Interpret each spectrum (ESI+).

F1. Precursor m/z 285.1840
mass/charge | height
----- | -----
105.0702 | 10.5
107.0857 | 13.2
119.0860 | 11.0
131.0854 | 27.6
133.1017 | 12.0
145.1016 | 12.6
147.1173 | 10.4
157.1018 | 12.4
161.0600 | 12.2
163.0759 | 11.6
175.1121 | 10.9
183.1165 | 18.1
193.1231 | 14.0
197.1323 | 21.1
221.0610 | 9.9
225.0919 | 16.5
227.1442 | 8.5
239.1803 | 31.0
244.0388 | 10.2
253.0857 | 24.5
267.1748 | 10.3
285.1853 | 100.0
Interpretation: Composition C19H25O2+; not identified further. Confidence 1.00. Observed at 209 s.
Fragment ions: 285.1853 = C19H25O2+ (precursor); 267.1748 = C19H23O+ (H2O lost); 239.1803 = C18H23+ (CH2O2 lost); 197.1323 = C15H17+ (C4H8O2 lost); 193.1231 = C12H17O2+ (C7H8 lost); 183.1165 = C14H15+ (C5H10O2 lost); 175.1121 = C12H15O+ (C7H10O lost); 163.0759 = C10H11O2+ (C9H14 lost); 161.0600 = C10H9O2+ (C9H16 lost); 157.1018 = C12H13+ (C7H12O2 lost); 147.1173 = C11H15+ (C8H10O2 lost); 145.1016 = C11H13+ (C8H12O2 lost); 133.1017 = C10H13+ (C9H12O2 lost); 131.0854 = C10H11+ (C9H14O2 lost); 119.0860 = C9H11+ (C10H14O2 lost); 107.0857 = C8H11+ (C11H14O2 lost); 105.0702 = C8H9+ (C11H16O2 lost)

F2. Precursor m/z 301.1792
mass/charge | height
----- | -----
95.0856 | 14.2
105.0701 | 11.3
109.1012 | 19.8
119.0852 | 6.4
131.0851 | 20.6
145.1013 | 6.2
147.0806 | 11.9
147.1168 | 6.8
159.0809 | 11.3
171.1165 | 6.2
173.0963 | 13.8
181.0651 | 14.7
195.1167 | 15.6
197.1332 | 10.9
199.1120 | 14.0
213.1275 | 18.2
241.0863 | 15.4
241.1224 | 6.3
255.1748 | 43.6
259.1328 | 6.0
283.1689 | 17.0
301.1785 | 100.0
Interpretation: Composition C19H25O3+; not identified further. Confidence 1.00. Observed at 209 s.
Fragment ions: 301.1785 = C19H25O3+ (precursor); 283.1689 = C19H23O2+ (H2O lost); 259.1328 = C16H19O3+ (C3H6 lost); 255.1748 = C18H23O+ (CH2O2 lost); 241.1224 = C16H17O2+ (C3H8O lost); 213.1275 = C15H17O+ (C4H8O2 lost); 199.1120 = C14H15O+ (C5H10O2 lost); 197.1332 = C15H17+ (C4H8O3 lost); 195.1167 = C15H15+ (C4H10O3 lost); 173.0963 = C12H13O+ (C7H12O2 lost); 171.1165 = C13H15+ (C6H10O3 lost); 159.0809 = C11H11O+ (C8H14O2 lost); 147.1168 = C11H15+ (C8H10O3 lost); 147.0806 = C10H11O+ (C9H14O2 lost); 145.1013 = C11H13+ (C8H12O3 lost); 131.0851 = C10H11+ (C9H14O3 lost); 119.0852 = C9H11+ (C10H14O3 lost); 109.1012 = C8H13+ (C11H12O3 lost); 105.0701 = C8H9+ (C11H16O3 lost); 95.0856 = C7H11+

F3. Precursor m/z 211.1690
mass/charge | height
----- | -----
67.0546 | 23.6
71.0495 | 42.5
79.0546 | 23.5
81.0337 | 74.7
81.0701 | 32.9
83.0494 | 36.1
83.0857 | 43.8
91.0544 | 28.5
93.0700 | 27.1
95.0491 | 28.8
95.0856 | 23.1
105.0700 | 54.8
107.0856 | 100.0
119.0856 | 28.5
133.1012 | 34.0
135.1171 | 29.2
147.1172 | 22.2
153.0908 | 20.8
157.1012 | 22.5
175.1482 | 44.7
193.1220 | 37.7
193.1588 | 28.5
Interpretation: Ion C13H23O2+, likely [M+H]+ of C13H22O2; structure open. Confidence 0.88. Observed at 210 s.
Fragment ions: 193.1588 = C13H21O+ (H2O lost); 175.1482 = C13H19+ (2 H2O lost); 153.0908 = C9H13O2+ (C4H10 lost); 147.1172 = C11H15+ (C2H8O2 lost); 135.1171 = C10H15+ (C3H8O2 lost); 133.1012 = C10H13+ (C3H10O2 lost); 107.0856 = C8H11+ (C5H12O2 lost); 105.0700 = C8H9+ (C5H14O2 lost); 95.0856 = C7H11+ (C6H12O2 lost); 95.0491 = C6H7O+ (C7H16O lost); 93.0700 = C7H9+ (C6H14O2 lost); 91.0544 = C7H7+ (C6H16O2 lost); 83.0857 = C6H11+ (C7H12O2 lost); 83.0494 = C5H7O+ (C8H16O lost); 81.0701 = C6H9+ (C7H14O2 lost); 81.0337 = C5H5O+ (C8H18O lost); 79.0546 = C6H7+ (C7H16O2 lost); 71.0495 = C4H7O+ (C9H16O lost); 67.0546 = C5H7+ (C8H16O2 lost)
Candidates for C13H22O2 [M+H]+, with the chance of each: CC(=O)CCC=C(C)CCC(=O)C(C)C (in silico) 0.09; C=C1CCC(O)C(C)(C)C1CCC(C)=O 0.07; 4-(4-hydroxy-2,6,6-trimethylcyclohexen-1-yl)butan-2-one, CC(=O)CCC1=C(C)CC(O)CC1(C)C 0.04; other 0.80

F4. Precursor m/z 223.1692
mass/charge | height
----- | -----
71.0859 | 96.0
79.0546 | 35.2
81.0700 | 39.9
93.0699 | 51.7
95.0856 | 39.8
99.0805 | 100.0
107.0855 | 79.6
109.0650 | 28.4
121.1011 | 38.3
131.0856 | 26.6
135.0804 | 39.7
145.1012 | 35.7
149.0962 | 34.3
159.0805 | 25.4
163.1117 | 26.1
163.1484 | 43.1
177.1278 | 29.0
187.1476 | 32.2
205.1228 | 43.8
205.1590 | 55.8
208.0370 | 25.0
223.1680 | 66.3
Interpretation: Composition C14H23O2+; not identified further. Confidence 0.99. Observed at 210 s.
Fragment ions: 223.1680 = C14H23O2+ (precursor); 205.1590 = C14H21O+ (H2O lost); 187.1476 = C14H19+ (2 H2O lost); 177.1278 = C12H17O+ (C2H6O lost); 163.1484 = C12H19+ (C2H4O2 lost); 163.1117 = C11H15O+ (C3H8O lost); 149.0962 = C10H13O+ (C4H10O lost); 145.1012 = C11H13+ (C3H10O2 lost); 135.0804 = C9H11O+ (C5H12O lost); 121.1011 = C9H13+ (C5H10O2 lost); 109.0650 = C7H9O+ (C7H14O lost); 107.0855 = C8H11+ (C6H12O2 lost); 99.0805 = C6H11O+ (C8H12O lost); 95.0856 = C7H11+ (C7H12O2 lost); 93.0699 = C7H9+ (C7H14O2 lost); 81.0700 = C6H9+ (C8H14O2 lost); 79.0546 = C6H7+ (C8H16O2 lost); 71.0859 = C5H11+ (C9H12O2 lost)

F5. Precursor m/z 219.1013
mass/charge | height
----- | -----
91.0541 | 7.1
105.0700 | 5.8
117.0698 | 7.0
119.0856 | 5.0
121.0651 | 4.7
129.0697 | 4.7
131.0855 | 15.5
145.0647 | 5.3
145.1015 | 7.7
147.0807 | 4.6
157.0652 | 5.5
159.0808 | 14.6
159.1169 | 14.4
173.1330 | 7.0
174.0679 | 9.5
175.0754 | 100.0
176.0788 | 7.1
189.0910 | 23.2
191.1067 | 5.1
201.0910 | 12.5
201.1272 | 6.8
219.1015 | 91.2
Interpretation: Composition C13H15O3+; not identified further. Confidence 1.00. Observed at 213 s.
Fragment ions: 219.1015 = C13H15O3+ (precursor); 201.0910 = C13H13O2+ (H2O lost); 191.1067 = C12H15O2+ (CO lost); 189.0910 = C12H13O2+ (CH2O lost); 175.0754 = C11H11O2+ (C2H4O lost); 159.0808 = C11H11O+ (C2H4O2 lost); 157.0652 = C11H9O+ (C2H6O2 lost); 147.0807 = C10H11O+ (C3H4O2 lost); 145.1015 = C11H13+ (C2H2O3 lost); 145.0647 = C10H9O+ (C3H6O2 lost); 131.0855 = C10H11+ (C3H4O3 lost); 129.0697 = C10H9+ (C3H6O3 lost); 121.0651 = C8H9O+ (C5H6O2 lost); 119.0856 = C9H11+ (C4H4O3 lost); 117.0698 = C9H9+ (C4H6O3 lost); 105.0700 = C8H9+ (C5H6O3 lost); 91.0541 = C7H7+ (C6H8O3 lost)

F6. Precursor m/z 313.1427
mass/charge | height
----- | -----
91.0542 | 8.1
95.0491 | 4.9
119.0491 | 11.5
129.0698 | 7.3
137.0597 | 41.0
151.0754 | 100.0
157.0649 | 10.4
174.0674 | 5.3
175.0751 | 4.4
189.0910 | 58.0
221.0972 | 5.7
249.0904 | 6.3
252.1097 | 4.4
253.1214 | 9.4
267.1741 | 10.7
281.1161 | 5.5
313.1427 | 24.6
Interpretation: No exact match. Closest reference: 1-(4-hydroxy-3-methoxyphenyl)-6-methoxy-2,3-dimethyl-3,4-dihydro-1H-naphthalene-2,7-diol, COc1cc(C2c3cc(O)c(OC)cc3CC(C)C2(C)O)ccc1O ([M+H-H2O]+ 327.1591), shifted by -14.0157 (-CH2). That gives C19H21O4+. The formula is firmer than the structure. Observed at 215 s.
Fragment ions: 313.1427 = C19H21O4+ (precursor); 189.0910 = C12H13O2+ (C7H8O2 lost); 175.0751 = C11H11O2+ (C8H10O2 lost); 157.0649 = C11H9O+ (C8H12O3 lost); 151.0754 = C9H11O2+ (C10H10O2 lost); 137.0597 = C8H9O2+ (C11H12O2 lost); 129.0698 = C10H9+ (C9H12O4 lost); 119.0491 = C8H7O+ (C11H14O3 lost); 91.0542 = C7H7+

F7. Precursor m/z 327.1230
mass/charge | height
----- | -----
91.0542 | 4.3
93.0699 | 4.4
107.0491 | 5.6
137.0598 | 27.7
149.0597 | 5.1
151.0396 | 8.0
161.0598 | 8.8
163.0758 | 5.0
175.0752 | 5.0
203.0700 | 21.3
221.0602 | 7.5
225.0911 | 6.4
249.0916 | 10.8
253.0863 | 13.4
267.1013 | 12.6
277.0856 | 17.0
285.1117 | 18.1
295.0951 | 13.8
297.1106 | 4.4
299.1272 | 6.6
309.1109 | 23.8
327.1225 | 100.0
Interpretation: Composition C19H19O5+; not identified further. Confidence 1.00. Observed at 216 s.
Fragment ions: 327.1225 = C19H19O5+ (precursor); 299.1272 = C18H19O4+ (CO lost); 285.1117 = C17H17O4+ (C2H2O lost); 277.0856 = C18H13O3+ (CH6O2 lost); 267.1013 = C17H15O3+ (C2H4O2 lost); 253.0863 = C16H13O3+ (C3H6O2 lost); 249.0916 = C17H13O2+ (C2H6O3 lost); 225.0911 = C15H13O2+ (C4H6O3 lost); 221.0602 = C15H9O2+ (C4H10O3 lost); 203.0700 = C12H11O3+ (C7H8O2 lost); 175.0752 = C11H11O2+ (C8H8O3 lost); 163.0758 = C10H11O2+ (C9H8O3 lost); 161.0598 = C10H9O2+ (C9H10O3 lost); 151.0396 = C8H7O3+ (C11H12O2 lost); 149.0597 = C9H9O2+ (C10H10O3 lost); 137.0598 = C8H9O2+ (C11H10O3 lost); 107.0491 = C7H7O+; 93.0699 = C7H9+; 91.0542 = C7H7+

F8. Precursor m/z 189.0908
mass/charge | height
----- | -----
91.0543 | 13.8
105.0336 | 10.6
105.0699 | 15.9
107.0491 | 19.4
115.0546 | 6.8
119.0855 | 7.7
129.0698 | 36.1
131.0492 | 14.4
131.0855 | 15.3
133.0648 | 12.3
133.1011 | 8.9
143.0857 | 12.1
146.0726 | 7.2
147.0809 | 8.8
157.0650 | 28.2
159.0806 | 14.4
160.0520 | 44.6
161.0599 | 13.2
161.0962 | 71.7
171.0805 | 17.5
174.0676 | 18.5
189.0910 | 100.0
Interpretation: Composition C12H13O2+; not identified further. Confidence 1.00. Co-elutes with F6, which gives this ion as a fragment: possibly formed in the source. Observed at 217 s.
Fragment ions: 189.0910 = C12H13O2+ (precursor); 174.0676 = C11H10O2+•; 171.0805 = C12H11O+ (H2O lost); 161.0962 = C11H13O+ (CO lost); 161.0599 = C10H9O2+ (C2H4 lost); 160.0520 = C10H8O2+•; 159.0806 = C11H11O+ (CH2O lost); 157.0650 = C11H9O+ (CH4O lost); 147.0809 = C10H11O+ (C2H2O lost); 146.0726 = C10H10O+•; 143.0857 = C11H11+ (CH2O2 lost); 133.1011 = C10H13+ (C2O2 lost); 133.0648 = C9H9O+ (C3H4O lost); 131.0855 = C10H11+ (C2H2O2 lost); 131.0492 = C9H7O+ (C3H6O lost); 129.0698 = C10H9+ (C2H4O2 lost); 119.0855 = C9H11+ (C3H2O2 lost); 115.0546 = C9H7+ (C3H6O2 lost); 107.0491 = C7H7O+ (C5H6O lost); 105.0699 = C8H9+ (C4H4O2 lost); 105.0336 = C7H5O+ (C5H8O lost); 91.0543 = C7H7+ (C5H6O2 lost)

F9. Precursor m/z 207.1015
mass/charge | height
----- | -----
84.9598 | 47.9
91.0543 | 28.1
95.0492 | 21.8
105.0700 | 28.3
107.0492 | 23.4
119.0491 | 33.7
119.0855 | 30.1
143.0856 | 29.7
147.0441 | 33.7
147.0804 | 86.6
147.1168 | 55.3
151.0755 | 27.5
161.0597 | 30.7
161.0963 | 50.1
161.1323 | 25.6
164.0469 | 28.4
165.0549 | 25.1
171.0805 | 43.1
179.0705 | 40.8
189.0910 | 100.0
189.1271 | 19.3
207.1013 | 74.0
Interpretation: Composition C12H15O3+; not identified further. Confidence 0.99. Observed at 220 s.
Fragment ions: 207.1013 = C12H15O3+ (precursor); 189.0910 = C12H13O2+ (H2O lost); 179.0705 = C10H11O3+ (C2H4 lost); 171.0805 = C12H11O+ (2 H2O lost); 165.0549 = C9H9O3+ (C3H6 lost); 164.0469 = C9H8O3+•; 161.0963 = C11H13O+ (CH2O2 lost); 161.0597 = C10H9O2+ (C2H6O lost); 151.0755 = C9H11O2+ (C3H4O lost); 147.0804 = C10H11O+ (C2H4O2 lost); 147.0441 = C9H7O2+ (C3H8O lost); 143.0856 = C11H11+ (CH2O2 + H2O lost); 119.0855 = C9H11+ (C3H4O3 lost); 119.0491 = C8H7O+ (C4H8O2 lost); 107.0492 = C7H7O+ (C5H8O2 lost); 105.0700 = C8H9+ (C4H6O3 lost); 95.0492 = C6H7O+ (C6H8O2 lost); 91.0543 = C7H7+ (C5H8O3 lost)

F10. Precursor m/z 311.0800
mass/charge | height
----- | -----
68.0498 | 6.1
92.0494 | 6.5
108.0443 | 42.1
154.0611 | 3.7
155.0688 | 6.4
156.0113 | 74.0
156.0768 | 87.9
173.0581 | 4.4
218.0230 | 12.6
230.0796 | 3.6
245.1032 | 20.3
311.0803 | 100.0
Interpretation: Level 2: Sulfadimethoxine | C12H14N4O4S | [M+H]+ | c1(OC)cc(NS(=O)(=O)c2ccc(N)cc2)nc(OC)n1 Ambiguous: Sulfadoxine (COc1ncnc(NS(=O)(=O)c2ccc(N)cc2)c1OC) fits too. Observed at 220 s.
Fragment ions: 311.0803 = C12H15N4O4S+ (precursor); 245.1032 = C12H13N4O2+ (H2O2S lost); 218.0230 = C6H8N3O4S+ (C6H7N lost); 156.0768 = C6H10N3O2+ (C6H5NO2S lost); 156.0113 = C6H6NO2S+ (C6H9N3O2 lost); 154.0611 = C6H8N3O2+ (C6H7NO2S lost); 108.0443 = C6H6NO+; 92.0494 = C6H6N+

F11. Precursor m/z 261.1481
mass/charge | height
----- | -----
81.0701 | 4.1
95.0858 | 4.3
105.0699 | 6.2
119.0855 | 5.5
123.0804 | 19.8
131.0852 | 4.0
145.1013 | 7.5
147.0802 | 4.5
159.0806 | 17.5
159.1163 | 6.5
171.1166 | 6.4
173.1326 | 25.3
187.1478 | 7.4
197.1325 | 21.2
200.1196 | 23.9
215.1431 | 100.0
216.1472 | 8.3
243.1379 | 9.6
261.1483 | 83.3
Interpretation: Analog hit: Terrecyclic Acid | C=C1C(=O)CC2C3CCC(C(=O)O)C12CC3(C)C | [M+H]+ | delta +12.0000 | +C. So [M+H]+ of C16H20O3. The scaffold is a hypothesis. Observed at 220 s.
Fragment ions: 261.1483 = C16H21O3+ (precursor); 243.1379 = C16H19O2+ (H2O lost); 215.1431 = C15H19O+ (CH2O2 lost); 197.1325 = C15H17+ (CH2O2 + H2O lost); 187.1478 = C14H19+ (C2H2O3 lost); 173.1326 = C13H17+ (C3H4O3 lost); 171.1166 = C13H15+ (C3H6O3 lost); 159.1163 = C12H15+ (C4H6O3 lost); 159.0806 = C11H11O+ (C5H10O2 lost); 147.0802 = C10H11O+ (C6H10O2 lost); 145.1013 = C11H13+ (C5H8O3 lost); 131.0852 = C10H11+ (C6H10O3 lost); 123.0804 = C8H11O+ (C8H10O2 lost); 119.0855 = C9H11+ (C7H10O3 lost); 105.0699 = C8H9+ (C8H12O3 lost); 95.0858 = C7H11+ (C9H10O3 lost)

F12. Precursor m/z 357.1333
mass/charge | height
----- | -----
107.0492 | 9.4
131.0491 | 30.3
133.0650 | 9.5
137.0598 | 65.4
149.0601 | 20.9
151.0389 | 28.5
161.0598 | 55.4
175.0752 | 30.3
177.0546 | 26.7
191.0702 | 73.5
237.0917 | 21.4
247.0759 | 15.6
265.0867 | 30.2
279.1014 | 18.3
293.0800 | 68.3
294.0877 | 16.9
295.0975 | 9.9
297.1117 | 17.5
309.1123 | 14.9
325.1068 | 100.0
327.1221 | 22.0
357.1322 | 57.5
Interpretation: Composition C20H21O6+; not identified further. Confidence 0.99. Observed at 221 s.
Fragment ions: 357.1322 = C20H21O6+ (precursor); 327.1221 = C19H19O5+ (CH2O lost); 325.1068 = C19H17O5+ (CH4O lost); 309.1123 = C19H17O4+ (CH4O2 lost); 297.1117 = C18H17O4+ (C2H4O2 lost); 295.0975 = C18H15O4+ (C2H6O2 lost); 294.0877 = C18H14O4+•; 293.0800 = C18H13O4+ (C2H8O2 lost); 279.1014 = C18H15O3+ (C2H6O3 lost); 265.0867 = C17H13O3+ (C3H8O3 lost); 247.0759 = C17H11O2+ (C3H10O4 lost); 237.0917 = C16H13O2+ (C4H8O4 lost); 191.0702 = C11H11O3+ (C9H10O3 lost); 177.0546 = C10H9O3+ (C10H12O3 lost); 175.0752 = C11H11O2+ (C9H10O4 lost); 161.0598 = C10H9O2+ (C10H12O4 lost); 151.0389 = C8H7O3+; 149.0601 = C9H9O2+; 137.0598 = C8H9O2+; 133.0650 = C9H9O+; 131.0491 = C9H7O+; 107.0492 = C7H7O+

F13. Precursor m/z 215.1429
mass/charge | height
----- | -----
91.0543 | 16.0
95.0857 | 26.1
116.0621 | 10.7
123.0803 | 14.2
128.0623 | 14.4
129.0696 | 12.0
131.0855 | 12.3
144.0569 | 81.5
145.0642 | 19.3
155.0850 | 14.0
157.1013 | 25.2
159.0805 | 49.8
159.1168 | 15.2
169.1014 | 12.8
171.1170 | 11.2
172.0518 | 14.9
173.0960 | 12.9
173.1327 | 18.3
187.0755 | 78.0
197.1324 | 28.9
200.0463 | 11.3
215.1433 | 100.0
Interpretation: Composition C15H19O+; not identified further. Confidence 1.00. Co-elutes with F11, which gives this ion as a fragment: possibly formed in the source. Observed at 222 s.
Fragment ions: 215.1433 = C15H19O+ (precursor); 197.1324 = C15H17+ (H2O lost); 173.1327 = C13H17+ (C2H2O lost); 173.0960 = C12H13O+ (C3H6 lost); 171.1170 = C13H15+ (C2H4O lost); 169.1014 = C13H13+ (C2H6O lost); 159.1168 = C12H15+ (C3H4O lost); 159.0805 = C11H11O+ (C4H8 lost); 157.1013 = C12H13+ (C3H6O lost); 155.0850 = C12H11+ (C3H8O lost); 145.0642 = C10H9O+ (C5H10 lost); 144.0569 = C10H8O+•; 131.0855 = C10H11+ (C5H8O lost); 129.0696 = C10H9+ (C5H10O lost); 128.0623 = C10H8+•; 123.0803 = C8H11O+ (C7H8 lost); 116.0621 = C9H8+•; 95.0857 = C7H11+ (C8H8O lost); 91.0543 = C7H7+ (C8H12O lost)

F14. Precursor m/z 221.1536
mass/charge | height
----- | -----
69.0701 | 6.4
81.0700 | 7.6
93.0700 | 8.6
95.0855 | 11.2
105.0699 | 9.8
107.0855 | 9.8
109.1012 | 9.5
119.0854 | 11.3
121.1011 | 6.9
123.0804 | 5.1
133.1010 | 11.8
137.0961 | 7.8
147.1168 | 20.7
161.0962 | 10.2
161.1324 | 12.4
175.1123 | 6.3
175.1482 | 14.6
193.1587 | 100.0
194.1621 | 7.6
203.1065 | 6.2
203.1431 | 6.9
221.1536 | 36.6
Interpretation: Composition C14H21O2+; not identified further. Confidence 1.00. Observed at 222 s.
Fragment ions: 221.1536 = C14H21O2+ (precursor); 203.1431 = C14H19O+ (H2O lost); 193.1587 = C13H21O+ (CO lost); 175.1482 = C13H19+ (CH2O2 lost); 175.1123 = C12H15O+ (C2H6O lost); 161.1324 = C12H17+ (C2H4O2 lost); 161.0962 = C11H13O+ (C3H8O lost); 147.1168 = C11H15+ (C3H6O2 lost); 137.0961 = C9H13O+ (C5H8O lost); 133.1010 = C10H13+ (C4H8O2 lost); 123.0804 = C8H11O+ (C6H10O lost); 121.1011 = C9H13+ (C5H8O2 lost); 119.0854 = C9H11+ (C5H10O2 lost); 109.1012 = C8H13+ (C6H8O2 lost); 107.0855 = C8H11+ (C6H10O2 lost); 105.0699 = C8H9+ (C6H12O2 lost); 95.0855 = C7H11+ (C7H10O2 lost); 93.0700 = C7H9+ (C7H12O2 lost); 81.0700 = C6H9+ (C8H12O2 lost); 69.0701 = C5H9+ (C9H12O2 lost)

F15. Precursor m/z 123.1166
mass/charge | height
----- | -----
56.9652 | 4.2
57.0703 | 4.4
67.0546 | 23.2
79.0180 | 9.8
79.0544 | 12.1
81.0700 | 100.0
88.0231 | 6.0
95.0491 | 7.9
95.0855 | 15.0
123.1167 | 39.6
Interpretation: Composition C9H15+; not identified further. Confidence 1.00. Observed at 226 s.
Fragment ions: 123.1167 = C9H15+ (precursor); 95.0855 = C7H11+ (C2H4 lost); 81.0700 = C6H9+ (C3H6 lost); 79.0544 = C6H7+ (C3H8 lost); 67.0546 = C5H7+ (C4H8 lost); 57.0703 = C4H9+ (C5H6 lost)

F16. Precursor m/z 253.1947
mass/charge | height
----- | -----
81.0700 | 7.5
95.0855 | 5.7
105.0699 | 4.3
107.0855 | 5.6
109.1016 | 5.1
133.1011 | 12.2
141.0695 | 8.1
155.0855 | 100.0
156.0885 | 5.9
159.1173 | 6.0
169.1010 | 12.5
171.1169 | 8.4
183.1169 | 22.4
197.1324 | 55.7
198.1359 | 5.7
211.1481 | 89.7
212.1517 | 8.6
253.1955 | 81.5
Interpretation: Composition C19H25+; not identified further. Confidence 1.00. Observed at 227 s.
Fragment ions: 253.1955 = C19H25+ (precursor); 211.1481 = C16H19+ (C3H6 lost); 197.1324 = C15H17+ (C4H8 lost); 183.1169 = C14H15+ (C5H10 lost); 171.1169 = C13H15+ (C6H10 lost); 169.1010 = C13H13+ (C6H12 lost); 159.1173 = C12H15+ (C7H10 lost); 155.0855 = C12H11+ (C7H14 lost); 141.0695 = C11H9+ (C8H16 lost); 133.1011 = C10H13+ (C9H12 lost); 109.1016 = C8H13+ (C11H12 lost); 107.0855 = C8H11+ (C11H14 lost); 105.0699 = C8H9+ (C11H16 lost); 95.0855 = C7H11+ (C12H14 lost); 81.0700 = C6H9+ (C13H16 lost)

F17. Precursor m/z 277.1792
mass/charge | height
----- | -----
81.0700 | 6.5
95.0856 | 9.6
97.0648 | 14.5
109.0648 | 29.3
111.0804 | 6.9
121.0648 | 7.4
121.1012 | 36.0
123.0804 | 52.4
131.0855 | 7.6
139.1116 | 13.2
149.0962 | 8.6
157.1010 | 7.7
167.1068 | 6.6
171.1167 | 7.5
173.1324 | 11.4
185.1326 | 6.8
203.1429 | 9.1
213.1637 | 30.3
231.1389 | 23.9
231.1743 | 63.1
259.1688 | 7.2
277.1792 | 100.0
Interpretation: Ion C17H25O3+, likely [M+H]+ of C17H24O3; structure open. Confidence 0.97. Observed at 228 s.
Fragment ions: 277.1792 = C17H25O3+ (precursor); 259.1688 = C17H23O2+ (H2O lost); 231.1743 = C16H23O+ (CH2O2 lost); 231.1389 = C15H19O2+ (C2H6O lost); 213.1637 = C16H21+ (CH2O2 + H2O lost); 203.1429 = C14H19O+ (C3H6O2 lost); 185.1326 = C14H17+ (C3H8O3 lost); 173.1324 = C13H17+ (C4H8O3 lost); 171.1167 = C13H15+ (C4H10O3 lost); 167.1068 = C10H15O2+ (C7H10O lost); 157.1010 = C12H13+ (C5H12O3 lost); 149.0962 = C10H13O+ (C7H12O2 lost); 139.1116 = C9H15O+ (C8H10O2 lost); 131.0855 = C10H11+ (C7H14O3 lost); 123.0804 = C8H11O+ (C9H14O2 lost); 121.1012 = C9H13+ (C8H12O3 lost); 121.0648 = C8H9O+ (C9H16O2 lost); 111.0804 = C7H11O+ (C10H14O2 lost); 109.0648 = C7H9O+ (C10H16O2 lost); 97.0648 = C6H9O+ (C11H16O2 lost); 95.0856 = C7H11+ (C10H14O3 lost); 81.0700 = C6H9+ (C11H16O3 lost)
Candidates for C17H24O3 [M+H]+, with the chance of each: 13-Keto-8(14)-Podocarpen-18-oic acid, CC1(C(=O)O)CCCC2(C)C3CCC(=O)C=C3CCC12 0.36; CC1(C(=O)O)CCC2C(CCC3=CC(=O)CCC32C)C1 0.04; CC(C)=C1CC(C)(C(=O)O)C23CCCC12CC(=O)CC3 0.03; other 0.57

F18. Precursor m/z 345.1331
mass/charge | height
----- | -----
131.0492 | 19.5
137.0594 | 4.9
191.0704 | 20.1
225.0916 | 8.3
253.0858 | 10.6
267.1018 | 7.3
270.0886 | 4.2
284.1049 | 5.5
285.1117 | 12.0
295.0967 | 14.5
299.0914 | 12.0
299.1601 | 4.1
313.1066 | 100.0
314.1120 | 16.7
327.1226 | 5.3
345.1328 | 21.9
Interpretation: Composition C19H21O6+; not identified further. Confidence 0.99. Observed at 228 s.
Fragment ions: 345.1328 = C19H21O6+ (precursor); 327.1226 = C19H19O5+ (H2O lost); 313.1066 = C18H17O5+ (CH4O lost); 299.0914 = C17H15O5+ (C2H6O lost); 295.0967 = C18H15O4+ (CH6O2 lost); 285.1117 = C17H17O4+ (C2H4O2 lost); 267.1018 = C17H15O3+ (C2H6O3 lost); 253.0858 = C16H13O3+ (C3H8O3 lost); 225.0916 = C15H13O2+ (C4H8O4 lost); 191.0704 = C11H11O3+ (C8H10O3 lost); 137.0594 = C8H9O2+; 131.0492 = C9H7O+

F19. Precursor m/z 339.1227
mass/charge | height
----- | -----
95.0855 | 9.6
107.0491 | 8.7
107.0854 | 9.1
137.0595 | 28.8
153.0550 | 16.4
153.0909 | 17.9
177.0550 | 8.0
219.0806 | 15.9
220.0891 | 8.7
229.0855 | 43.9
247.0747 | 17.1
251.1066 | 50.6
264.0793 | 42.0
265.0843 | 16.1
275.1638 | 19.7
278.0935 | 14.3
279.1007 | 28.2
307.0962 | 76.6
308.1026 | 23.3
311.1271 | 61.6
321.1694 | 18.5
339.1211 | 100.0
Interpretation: Composition C20H19O5+; not identified further. Possibly formed in the source. Confidence 1.00. Observed at 229 s.
Fragment ions: 339.1211 = C20H19O5+ (precursor); 311.1271 = C19H19O4+ (CO lost); 307.0962 = C19H15O4+ (CH4O lost); 279.1007 = C18H15O3+ (C2H4O2 lost); 278.0935 = C18H14O3+•; 251.1066 = C17H15O2+ (C3H4O3 lost); 247.0747 = C17H11O2+ (C3H8O3 lost); 229.0855 = C14H13O3+ (C6H6O2 lost); 220.0891 = C16H12O+•; 219.0806 = C16H11O+ (C4H8O4 lost); 177.0550 = C10H9O3+ (C10H10O2 lost); 153.0909 = C9H13O2+ (C11H6O3 lost); 153.0550 = C8H9O3+ (C12H10O2 lost); 137.0595 = C8H9O2+; 107.0854 = C8H11+; 107.0491 = C7H7O+; 95.0855 = C7H11+

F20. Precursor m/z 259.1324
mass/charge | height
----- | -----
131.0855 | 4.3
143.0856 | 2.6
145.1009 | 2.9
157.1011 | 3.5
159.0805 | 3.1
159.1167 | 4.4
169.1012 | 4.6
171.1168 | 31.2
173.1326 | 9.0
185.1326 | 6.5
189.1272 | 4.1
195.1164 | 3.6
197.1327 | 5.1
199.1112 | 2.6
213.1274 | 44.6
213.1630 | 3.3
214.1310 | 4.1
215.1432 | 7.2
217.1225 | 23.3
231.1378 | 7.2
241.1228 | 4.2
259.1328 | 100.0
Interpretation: Composition C16H19O3+; not identified further. Confidence 0.99. Observed at 230 s.
Fragment ions: 259.1328 = C16H19O3+ (precursor); 241.1228 = C16H17O2+ (H2O lost); 231.1378 = C15H19O2+ (CO lost); 217.1225 = C14H17O2+ (C2H2O lost); 215.1432 = C15H19O+ (CO2 lost); 213.1274 = C15H17O+ (CH2O2 lost); 199.1112 = C14H15O+ (C2H4O2 lost); 197.1327 = C15H17+ (CH2O3 lost); 195.1164 = C15H15+ (CH2O2 + H2O lost); 189.1272 = C13H17O+ (C3H2O2 lost); 185.1326 = C14H17+ (C2H2O3 lost); 173.1326 = C13H17+ (C3H2O3 lost); 171.1168 = C13H15+ (C3H4O3 lost); 169.1012 = C13H13+ (C3H6O3 lost); 159.1167 = C12H15+ (C4H4O3 lost); 159.0805 = C11H11O+ (C5H8O2 lost); 157.1011 = C12H13+ (C4H6O3 lost); 145.1009 = C11H13+ (C5H6O3 lost); 143.0856 = C11H11+ (C5H8O3 lost); 131.0855 = C10H11+ (C6H8O3 lost)

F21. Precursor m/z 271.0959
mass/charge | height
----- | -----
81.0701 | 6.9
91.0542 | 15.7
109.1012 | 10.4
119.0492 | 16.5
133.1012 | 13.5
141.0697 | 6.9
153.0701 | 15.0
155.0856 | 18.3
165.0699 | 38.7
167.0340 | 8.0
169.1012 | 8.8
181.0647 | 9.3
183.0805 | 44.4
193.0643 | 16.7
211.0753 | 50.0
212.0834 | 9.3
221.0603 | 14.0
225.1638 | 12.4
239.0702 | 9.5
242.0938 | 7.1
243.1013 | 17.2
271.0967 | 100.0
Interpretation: Ion C16H15O4+, likely [M+H]+ of C16H14O4; structure open. Likely class: Stilbenes. Confidence 0.92. Observed at 232 s.
Fragment ions: 271.0967 = C16H15O4+ (precursor); 243.1013 = C15H15O3+ (CO lost); 242.0938 = C15H14O3+•; 239.0702 = C15H11O3+ (CH4O lost); 221.0603 = C15H9O2+ (CH6O2 lost); 212.0834 = C14H12O2+•; 211.0753 = C14H11O2+ (C2H4O2 lost); 193.0643 = C14H9O+ (C2H6O3 lost); 183.0805 = C13H11O+ (C3H4O3 lost); 181.0647 = C13H9O+ (C3H6O3 lost); 169.1012 = C13H13+ (C3H2O4 lost); 167.0340 = C8H7O4+ (C8H8 lost); 165.0699 = C13H9+ (C3H6O4 lost); 155.0856 = C12H11+ (C4H4O4 lost); 153.0701 = C12H9+ (C4H6O4 lost); 141.0697 = C11H9+ (C5H6O4 lost); 119.0492 = C8H7O+ (C8H8O3 lost); 91.0542 = C7H7+ (C9H8O4 lost); 81.0701 = C6H9+ (C10H6O4 lost)
Candidates for C16H14O4 [M+H]+, with the chance of each: COc1cc(C=Cc2ccc(O)c(C=O)c2)ccc1O 0.12; COc1cc(C=Cc2ccc(O)cc2)cc(C=O)c1O (in silico) 0.05; other 0.83

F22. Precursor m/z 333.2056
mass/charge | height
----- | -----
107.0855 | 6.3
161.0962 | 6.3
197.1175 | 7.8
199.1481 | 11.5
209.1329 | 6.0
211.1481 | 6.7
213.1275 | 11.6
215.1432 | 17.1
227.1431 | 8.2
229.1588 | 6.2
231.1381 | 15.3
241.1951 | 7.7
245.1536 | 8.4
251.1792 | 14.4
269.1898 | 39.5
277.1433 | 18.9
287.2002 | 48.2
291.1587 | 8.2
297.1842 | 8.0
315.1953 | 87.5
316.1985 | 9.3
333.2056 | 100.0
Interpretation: Composition C20H29O4+; not identified further. Confidence 1.00. Observed at 232 s.
Fragment ions: 333.2056 = C20H29O4+ (precursor); 315.1953 = C20H27O3+ (H2O lost); 297.1842 = C20H25O2+ (2 H2O lost); 291.1587 = C17H23O4+ (C3H6 lost); 287.2002 = C19H27O2+ (CH2O2 lost); 277.1433 = C16H21O4+ (C4H8 lost); 269.1898 = C19H25O+ (CH2O2 + H2O lost); 251.1792 = C19H23+ (CH6O4 lost); 245.1536 = C16H21O2+ (C4H8O2 lost); 241.1951 = C18H25+ (C2H4O4 lost); 231.1381 = C15H19O2+ (C5H10O2 lost); 229.1588 = C16H21O+ (C4H8O3 lost); 227.1431 = C16H19O+ (C4H10O3 lost); 215.1432 = C15H19O+ (C5H10O3 lost); 213.1275 = C15H17O+ (C5H12O3 lost); 211.1481 = C16H19+ (C4H10O4 lost); 199.1481 = C15H19+ (C5H10O4 lost); 197.1175 = C11H17O3+ (C9H12O lost); 161.0962 = C11H13O+ (C9H16O3 lost); 107.0855 = C8H11+

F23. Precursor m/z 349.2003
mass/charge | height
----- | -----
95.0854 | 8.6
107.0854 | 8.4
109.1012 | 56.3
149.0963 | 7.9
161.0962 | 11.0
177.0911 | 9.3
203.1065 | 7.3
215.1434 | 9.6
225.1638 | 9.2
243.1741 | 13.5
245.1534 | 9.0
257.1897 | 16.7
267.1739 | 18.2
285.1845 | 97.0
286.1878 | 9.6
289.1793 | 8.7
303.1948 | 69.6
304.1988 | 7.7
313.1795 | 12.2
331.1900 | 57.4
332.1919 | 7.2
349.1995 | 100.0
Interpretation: Ion C20H29O5+, likely [M+H]+ of C20H28O5; structure open. Confidence 0.92. Observed at 233 s.
Fragment ions: 349.1995 = C20H29O5+ (precursor); 331.1900 = C20H27O4+ (H2O lost); 313.1795 = C20H25O3+ (2 H2O lost); 303.1948 = C19H27O3+ (CH2O2 lost); 289.1793 = C18H25O3+ (C2H4O2 lost); 285.1845 = C19H25O2+ (CH2O2 + H2O lost); 267.1739 = C19H23O+ (CH6O4 lost); 257.1897 = C18H25O+ (C2H4O4 lost); 245.1534 = C16H21O2+ (C4H8O3 lost); 243.1741 = C17H23O+ (C3H6O4 lost); 225.1638 = C17H21+ (C3H8O5 lost); 215.1434 = C15H19O+ (C5H10O4 lost); 203.1065 = C13H15O2+ (C7H14O3 lost); 177.0911 = C11H13O2+ (C9H16O3 lost); 161.0962 = C11H13O+ (C9H16O4 lost); 149.0963 = C10H13O+; 109.1012 = C8H13+; 107.0854 = C8H11+; 95.0854 = C7H11+
Candidates for C20H28O5 [M+H]+, with the chance of each: Gibberellin A53, C=C1CC23CC1(O)CCC2C1(C)CCCC(C)(C(=O)O)C1C3C(=O)O 0.08; C=C1CC23CC1CCC2C1(CO)CCCC(C)(C(=O)O)C1C3C(=O)O 0.07; C=C1CC2(C=O)CC1CCC2C1(C)CCCC(C)(C(=O)O)C1C(=O)O 0.03; other 0.82

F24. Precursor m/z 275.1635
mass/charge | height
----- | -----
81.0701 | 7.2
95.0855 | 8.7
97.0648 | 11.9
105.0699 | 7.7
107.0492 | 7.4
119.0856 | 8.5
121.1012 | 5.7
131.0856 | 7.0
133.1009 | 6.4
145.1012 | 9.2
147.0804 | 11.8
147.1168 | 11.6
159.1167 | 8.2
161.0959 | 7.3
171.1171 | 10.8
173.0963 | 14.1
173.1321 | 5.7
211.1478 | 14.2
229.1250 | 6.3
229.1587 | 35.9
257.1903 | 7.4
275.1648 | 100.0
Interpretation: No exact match. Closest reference: 7-hydroxy-1,4a-dimethyl-9-oxo-7-propan-2-yl-2,3,4,4b,5,6,10,10a-octahydrophenanthrene-1-carboxylic acid, CC(C)C1(O)C=C2C(=O)CC3C(C)(C(=O)O)CCCC3(C)C2CC1 ([M+H-H2O]+ 317.2111), shifted by -42.0470 (-C3H6). Ion formula C17H23O3+. The formula is firmer than the structure. Observed at 233 s.
Fragment ions: 275.1648 = C17H23O3+ (precursor); 229.1587 = C16H21O+ (CH2O2 lost); 211.1478 = C16H19+ (CH2O2 + H2O lost); 173.1321 = C13H17+ (C4H6O3 lost); 173.0963 = C12H13O+ (C5H10O2 lost); 171.1171 = C13H15+ (C4H8O3 lost); 161.0959 = C11H13O+ (C6H10O2 lost); 159.1167 = C12H15+ (C5H8O3 lost); 147.1168 = C11H15+ (C6H8O3 lost); 147.0804 = C10H11O+ (C7H12O2 lost); 145.1012 = C11H13+ (C6H10O3 lost); 133.1009 = C10H13+ (C7H10O3 lost); 131.0856 = C10H11+ (C7H12O3 lost); 121.1012 = C9H13+ (C8H10O3 lost); 119.0856 = C9H11+ (C8H12O3 lost); 107.0492 = C7H7O+ (C10H16O2 lost); 105.0699 = C8H9+ (C9H14O3 lost); 95.0855 = C7H11+ (C10H12O3 lost); 81.0701 = C6H9+ (C11H14O3 lost)

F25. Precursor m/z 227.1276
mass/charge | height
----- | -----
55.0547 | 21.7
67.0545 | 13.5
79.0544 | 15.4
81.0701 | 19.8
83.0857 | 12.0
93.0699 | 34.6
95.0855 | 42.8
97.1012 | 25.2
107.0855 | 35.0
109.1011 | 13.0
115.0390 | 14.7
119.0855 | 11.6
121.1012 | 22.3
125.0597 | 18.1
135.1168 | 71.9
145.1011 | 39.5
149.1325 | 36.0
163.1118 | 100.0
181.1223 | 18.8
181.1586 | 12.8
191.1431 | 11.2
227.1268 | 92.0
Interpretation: Ion C12H19O4+, likely [M+H]+ of C12H18O4; structure open. Confidence 0.89. Observed at 234 s.
Fragment ions: 227.1268 = C12H19O4+ (precursor); 181.1223 = C11H17O2+ (CH2O2 lost); 163.1118 = C11H15O+ (CH2O2 + H2O lost); 149.1325 = C11H17+ (CH2O4 lost); 145.1011 = C11H13+ (CH6O4 lost); 135.1168 = C10H15+ (C2H4O4 lost); 125.0597 = C7H9O2+ (C5H10O2 lost); 121.1012 = C9H13+ (C3H6O4 lost); 119.0855 = C9H11+ (C3H8O4 lost); 115.0390 = C5H7O3+ (C7H12O lost); 109.1011 = C8H13+ (C4H6O4 lost); 107.0855 = C8H11+ (C4H8O4 lost); 97.1012 = C7H13+ (C5H6O4 lost); 95.0855 = C7H11+ (C5H8O4 lost); 93.0699 = C7H9+ (C5H10O4 lost); 83.0857 = C6H11+ (C6H8O4 lost); 81.0701 = C6H9+ (C6H10O4 lost); 79.0544 = C6H7+ (C6H12O4 lost); 67.0545 = C5H7+ (C7H12O4 lost); 55.0547 = C4H7+ (C8H12O4 lost)

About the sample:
Mass spectrometer: Q Exactive
Preparation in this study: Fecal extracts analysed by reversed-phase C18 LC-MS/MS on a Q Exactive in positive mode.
Run type: medium control
Study: ONR Primary - Rat - fecal
Repository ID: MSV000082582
